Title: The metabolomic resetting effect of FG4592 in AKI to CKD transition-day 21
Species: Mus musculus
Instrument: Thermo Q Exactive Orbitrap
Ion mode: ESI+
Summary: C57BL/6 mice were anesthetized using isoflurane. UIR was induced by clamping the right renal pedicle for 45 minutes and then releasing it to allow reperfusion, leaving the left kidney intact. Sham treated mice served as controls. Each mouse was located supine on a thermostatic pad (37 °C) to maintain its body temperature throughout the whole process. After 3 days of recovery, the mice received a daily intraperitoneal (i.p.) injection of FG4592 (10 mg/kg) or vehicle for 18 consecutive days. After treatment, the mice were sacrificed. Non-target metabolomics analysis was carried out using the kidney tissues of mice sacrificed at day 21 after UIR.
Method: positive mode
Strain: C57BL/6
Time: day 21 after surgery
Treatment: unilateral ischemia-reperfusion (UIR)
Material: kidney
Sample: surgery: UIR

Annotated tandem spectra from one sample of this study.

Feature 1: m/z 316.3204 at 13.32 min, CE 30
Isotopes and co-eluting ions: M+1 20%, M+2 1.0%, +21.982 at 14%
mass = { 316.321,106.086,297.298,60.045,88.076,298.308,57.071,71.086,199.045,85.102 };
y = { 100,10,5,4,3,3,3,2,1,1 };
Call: Composition C19H42NO2+; not identified further.
Assigned peaks: 57.071: C4H9+ | 71.086: C5H11+ | 85.102: C6H13+ | 316.321: precursor

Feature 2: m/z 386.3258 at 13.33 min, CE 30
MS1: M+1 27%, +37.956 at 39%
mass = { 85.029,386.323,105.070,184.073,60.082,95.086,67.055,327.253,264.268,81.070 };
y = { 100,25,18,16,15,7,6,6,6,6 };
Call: Level 3: CAR 15:0 | C22H43NO4 | [M+H]+.
Assigned peaks: 60.082: C3H10N+ | 67.055: C5H7+ | 81.070: C6H9+ | 85.029: C4H5O2+ | 95.086: C7H11+ | 105.070: C8H9+ | 264.268: C18H34N+ | 327.253: C19H35O4+ (loss of C3H9N) | 386.323: precursor

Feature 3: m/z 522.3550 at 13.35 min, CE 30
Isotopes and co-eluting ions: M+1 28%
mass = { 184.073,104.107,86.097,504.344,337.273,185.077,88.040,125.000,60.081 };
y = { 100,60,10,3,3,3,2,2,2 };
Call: LPC 18:1, C26H52NO7P, [M+H]+; lysophosphatidylcholine by its class-specific fragments.
Assigned peaks: 86.097: C5H12N+ | 104.107: C5H14NO+ | 184.073: C5H15NO4P+

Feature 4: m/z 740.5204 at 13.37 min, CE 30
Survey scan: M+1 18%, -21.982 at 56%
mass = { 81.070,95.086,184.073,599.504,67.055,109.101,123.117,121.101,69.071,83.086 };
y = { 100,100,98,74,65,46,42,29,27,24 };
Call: Composition C41H75NO8P+; not identified further.
Assigned peaks: 67.055: C5H7+ | 69.071: C5H9+ | 81.070: C6H9+ | 83.086: C6H11+ | 95.086: C7H11+ | 109.101: C8H13+ | 121.101: C9H13+ | 123.117: C9H15+ | 184.073: C5H15NO4P+ | 599.504: C39H67O4+

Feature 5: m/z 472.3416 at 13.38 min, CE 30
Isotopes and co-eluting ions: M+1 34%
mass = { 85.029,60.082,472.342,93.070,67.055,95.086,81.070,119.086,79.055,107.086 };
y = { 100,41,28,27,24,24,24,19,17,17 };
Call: Composition C29H46NO4+; not identified further.
Assigned peaks: 60.082: C3H10N+ | 67.055: C5H7+ | 79.055: C6H7+ | 81.070: C6H9+ | 85.029: C4H5O2+ | 93.070: C7H9+ | 95.086: C7H11+ | 107.086: C8H11+ | 119.086: C9H11+ | 472.342: precursor
